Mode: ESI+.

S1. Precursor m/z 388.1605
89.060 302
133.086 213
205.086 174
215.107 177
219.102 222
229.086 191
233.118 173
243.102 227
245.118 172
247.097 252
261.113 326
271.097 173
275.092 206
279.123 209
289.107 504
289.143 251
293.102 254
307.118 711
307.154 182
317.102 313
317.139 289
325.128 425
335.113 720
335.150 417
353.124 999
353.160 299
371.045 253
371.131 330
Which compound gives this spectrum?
Likely formula C17H22O9 ([M+NH4]+, ion C17H26NO9+). Likely class: Prenol lipids. Confidence 0.98. It comes off at 3.8 min.

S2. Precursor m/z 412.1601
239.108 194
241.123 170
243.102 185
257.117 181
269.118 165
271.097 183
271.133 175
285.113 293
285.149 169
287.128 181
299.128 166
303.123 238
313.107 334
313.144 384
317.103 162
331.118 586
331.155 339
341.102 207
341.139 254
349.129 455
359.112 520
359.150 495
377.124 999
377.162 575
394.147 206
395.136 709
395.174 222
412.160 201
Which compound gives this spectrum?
Likely formula C19H22O9 ([M+NH4]+, ion C19H26NO9+). Confidence 0.92. It comes off at 3.9 min.

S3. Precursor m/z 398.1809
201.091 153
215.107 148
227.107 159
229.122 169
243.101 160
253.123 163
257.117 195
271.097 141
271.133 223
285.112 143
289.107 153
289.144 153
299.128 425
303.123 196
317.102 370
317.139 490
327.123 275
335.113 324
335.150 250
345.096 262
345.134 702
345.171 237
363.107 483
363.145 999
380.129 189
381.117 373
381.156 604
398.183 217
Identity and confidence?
Likely formula C19H24O8 ([M+NH4]+, ion C19H28NO8+). Confidence 0.99. It comes off at 3.9 min.

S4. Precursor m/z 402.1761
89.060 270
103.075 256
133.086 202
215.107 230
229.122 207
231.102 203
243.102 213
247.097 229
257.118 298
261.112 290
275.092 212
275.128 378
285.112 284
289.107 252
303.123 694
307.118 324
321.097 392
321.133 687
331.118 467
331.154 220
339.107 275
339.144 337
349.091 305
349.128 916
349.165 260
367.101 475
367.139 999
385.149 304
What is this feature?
Likely formula C18H24O9 ([M+NH4]+, ion C18H28NO9+). Confidence 1.00. It comes off at 4.0 min.

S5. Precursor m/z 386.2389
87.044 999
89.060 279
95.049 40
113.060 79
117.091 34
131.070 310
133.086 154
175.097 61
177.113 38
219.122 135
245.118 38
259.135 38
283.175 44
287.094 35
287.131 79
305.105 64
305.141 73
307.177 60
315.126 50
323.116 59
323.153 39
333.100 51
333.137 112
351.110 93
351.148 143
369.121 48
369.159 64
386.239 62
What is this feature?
Likely formula C16H32O9 ([M+NH4]+, ion C16H36NO9+). Confidence 0.98. It comes off at 4.0 min.

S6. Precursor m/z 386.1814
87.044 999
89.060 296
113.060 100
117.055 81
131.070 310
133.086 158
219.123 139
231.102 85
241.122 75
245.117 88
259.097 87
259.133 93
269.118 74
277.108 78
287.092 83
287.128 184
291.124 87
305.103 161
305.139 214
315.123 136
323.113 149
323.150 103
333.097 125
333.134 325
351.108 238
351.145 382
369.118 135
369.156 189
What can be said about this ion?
Likely formula C18H24O8 ([M+NH4]+, ion C18H28NO8+). Confidence 0.97. It comes off at 4.0 min.

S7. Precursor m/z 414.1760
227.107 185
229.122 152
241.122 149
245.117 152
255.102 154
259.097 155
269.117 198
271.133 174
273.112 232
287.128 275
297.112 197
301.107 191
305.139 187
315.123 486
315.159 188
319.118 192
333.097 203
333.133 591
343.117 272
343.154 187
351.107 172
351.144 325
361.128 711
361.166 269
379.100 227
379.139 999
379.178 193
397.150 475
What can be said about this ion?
Likely formula C19H24O9 ([M+NH4]+, ion C19H28NO9+). Confidence 0.99. It comes off at 4.0 min.

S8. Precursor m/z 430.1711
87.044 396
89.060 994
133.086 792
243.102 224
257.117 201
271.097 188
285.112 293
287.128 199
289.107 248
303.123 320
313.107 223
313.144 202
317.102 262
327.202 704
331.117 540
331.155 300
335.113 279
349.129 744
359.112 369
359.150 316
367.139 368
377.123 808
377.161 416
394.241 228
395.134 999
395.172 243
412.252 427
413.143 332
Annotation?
Likely formula C19H24O10 ([M+NH4]+, ion C19H28NO10+). Confidence 0.97. It comes off at 4.0 min.

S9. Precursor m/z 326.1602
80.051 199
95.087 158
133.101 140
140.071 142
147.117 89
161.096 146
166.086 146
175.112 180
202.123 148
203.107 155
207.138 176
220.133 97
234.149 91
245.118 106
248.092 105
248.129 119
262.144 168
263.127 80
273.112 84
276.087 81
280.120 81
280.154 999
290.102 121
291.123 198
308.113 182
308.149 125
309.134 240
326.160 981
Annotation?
Ion formula C16H24NO6+; adduct and structure open. Likely class: Carboxylic acids and derivatives. Confidence 1.00. It comes off at 4.0 min.

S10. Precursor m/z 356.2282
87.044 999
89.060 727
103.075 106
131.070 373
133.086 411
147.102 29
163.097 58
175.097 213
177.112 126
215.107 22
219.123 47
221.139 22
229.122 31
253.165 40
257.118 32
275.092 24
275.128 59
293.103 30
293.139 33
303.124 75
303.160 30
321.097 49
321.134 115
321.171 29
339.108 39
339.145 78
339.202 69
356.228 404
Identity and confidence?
Likely formula C15H30O8 ([M+NH4]+, ion C15H34NO8+). Confidence 0.90. It comes off at 4.1 min.
Ranked candidates for C15H30O8 [M+NH4]+: 0.40 COCCOCCOCCOCCOCCOCCC(=O)OC; 0.04 COCCOCCOCCOCCOCCOCCOCC=O; 0.56 something else

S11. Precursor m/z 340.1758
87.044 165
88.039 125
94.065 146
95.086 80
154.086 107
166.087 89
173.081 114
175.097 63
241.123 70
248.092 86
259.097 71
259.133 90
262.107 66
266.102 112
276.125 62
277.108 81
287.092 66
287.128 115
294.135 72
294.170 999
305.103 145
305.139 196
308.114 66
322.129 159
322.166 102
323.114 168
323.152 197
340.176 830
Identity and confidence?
Ion formula C17H26NO6+; adduct and structure open. Confidence 1.00. It comes off at 4.1 min.

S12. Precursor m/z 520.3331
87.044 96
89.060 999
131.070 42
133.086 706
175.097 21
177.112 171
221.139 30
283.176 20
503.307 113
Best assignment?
[M+NH4]+, C22H46O12, OCCOCCOCCOCCOCCOCCOCCOCCOCCOCCOCCO, undecaethylene glycol [level 2]. Compound class: Organic oxygen compounds > Organooxygen compounds. It comes off at 4.1 min.

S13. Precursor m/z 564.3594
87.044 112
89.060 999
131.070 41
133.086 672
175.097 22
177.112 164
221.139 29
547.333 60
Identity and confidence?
Level 2: dodecaethylene glycol | C24H50O13 | [M+NH4]+ | OCCOCCOCCOCCOCCOCCOCCOCCOCCOCCOCCOCCO No standard was run, so an isomer is possible. Compound class: Organic oxygen compounds / Organooxygen compounds. It comes off at 4.2 min.

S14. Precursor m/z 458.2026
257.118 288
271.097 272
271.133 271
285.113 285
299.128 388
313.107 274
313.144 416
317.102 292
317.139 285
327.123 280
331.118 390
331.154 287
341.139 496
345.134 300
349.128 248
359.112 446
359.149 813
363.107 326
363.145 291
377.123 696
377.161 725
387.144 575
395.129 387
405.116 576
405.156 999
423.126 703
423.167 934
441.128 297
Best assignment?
Ion formula C21H32NO10+; adduct and structure open. Confidence 0.99. It comes off at 4.3 min.

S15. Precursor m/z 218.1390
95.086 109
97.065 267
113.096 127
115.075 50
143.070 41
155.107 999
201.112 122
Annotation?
Ion formula C10H20NO4+; adduct and structure open. Confidence 1.00. It comes off at 4.3 min.

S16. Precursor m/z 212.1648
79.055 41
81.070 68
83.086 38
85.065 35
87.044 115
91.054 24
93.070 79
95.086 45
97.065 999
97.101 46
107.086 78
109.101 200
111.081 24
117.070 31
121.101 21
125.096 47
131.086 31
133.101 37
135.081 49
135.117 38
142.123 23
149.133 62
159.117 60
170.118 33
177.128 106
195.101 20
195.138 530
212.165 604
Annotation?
Ion formula C12H22NO2+; adduct and structure open. Confidence 0.99. It comes off at 4.4 min.

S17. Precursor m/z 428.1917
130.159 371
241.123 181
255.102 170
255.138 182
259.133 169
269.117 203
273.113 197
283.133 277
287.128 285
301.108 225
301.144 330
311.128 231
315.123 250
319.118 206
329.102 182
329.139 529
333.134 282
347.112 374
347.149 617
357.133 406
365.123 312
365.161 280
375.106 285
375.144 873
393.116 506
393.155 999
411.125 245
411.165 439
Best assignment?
Ion formula C20H30NO9+; adduct and structure open. Confidence 1.00. It comes off at 4.4 min.

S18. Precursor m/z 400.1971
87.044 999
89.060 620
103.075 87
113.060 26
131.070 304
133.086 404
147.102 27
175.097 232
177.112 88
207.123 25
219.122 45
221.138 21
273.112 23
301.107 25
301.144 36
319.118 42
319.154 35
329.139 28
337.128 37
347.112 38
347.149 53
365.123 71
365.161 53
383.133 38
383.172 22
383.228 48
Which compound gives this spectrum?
Likely formula C19H26O8 ([M+NH4]+, ion C19H30NO8+). Confidence 0.72. It comes off at 4.4 min.

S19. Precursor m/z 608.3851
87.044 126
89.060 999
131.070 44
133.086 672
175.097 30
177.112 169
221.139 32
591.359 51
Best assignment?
Formula C26H54O14, ion [M+NH4]+. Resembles HO-PEG13-OH (OCCOCCOCCOCCOCCOCCOCCOCCOCCOCCOCCOCCOCCO) but not peak for peak; possibly an isomer. It comes off at 4.5 min.

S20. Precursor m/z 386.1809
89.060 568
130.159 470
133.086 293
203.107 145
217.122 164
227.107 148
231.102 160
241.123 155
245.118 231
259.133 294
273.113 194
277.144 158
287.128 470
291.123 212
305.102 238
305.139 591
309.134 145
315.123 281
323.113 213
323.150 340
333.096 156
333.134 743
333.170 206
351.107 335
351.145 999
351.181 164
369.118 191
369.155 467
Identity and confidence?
Ion formula C18H28NO8+; adduct and structure open. Confidence 0.99. It comes off at 4.5 min.

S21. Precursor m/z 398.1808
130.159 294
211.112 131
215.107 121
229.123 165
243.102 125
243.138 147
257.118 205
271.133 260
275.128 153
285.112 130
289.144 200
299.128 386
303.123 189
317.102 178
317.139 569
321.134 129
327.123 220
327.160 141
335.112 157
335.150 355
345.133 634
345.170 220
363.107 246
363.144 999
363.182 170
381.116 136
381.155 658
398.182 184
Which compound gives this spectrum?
Ion formula C19H28NO8+; adduct and structure open. Confidence 1.00. It comes off at 4.5 min.

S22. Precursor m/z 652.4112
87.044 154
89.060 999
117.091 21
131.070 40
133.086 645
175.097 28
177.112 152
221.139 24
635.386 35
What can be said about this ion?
Formula C28H58O15, ion [M+NH4]+. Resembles HO-PEG14-OH (OCCOCCOCCOCCOCCOCCOCCOCCOCCOCCOCCOCCOCCOCCO) but not peak for peak; possibly an isomer. It comes off at 4.5 min.

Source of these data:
Source given for the study: Ocean Environmental Samples
Acquired on: Q Exactive
Study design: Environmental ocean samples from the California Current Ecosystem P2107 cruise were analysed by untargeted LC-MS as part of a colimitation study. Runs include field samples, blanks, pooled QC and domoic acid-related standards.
Method: Q Exactive
Study: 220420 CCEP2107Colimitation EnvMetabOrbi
Keywords: Ocean
MassIVE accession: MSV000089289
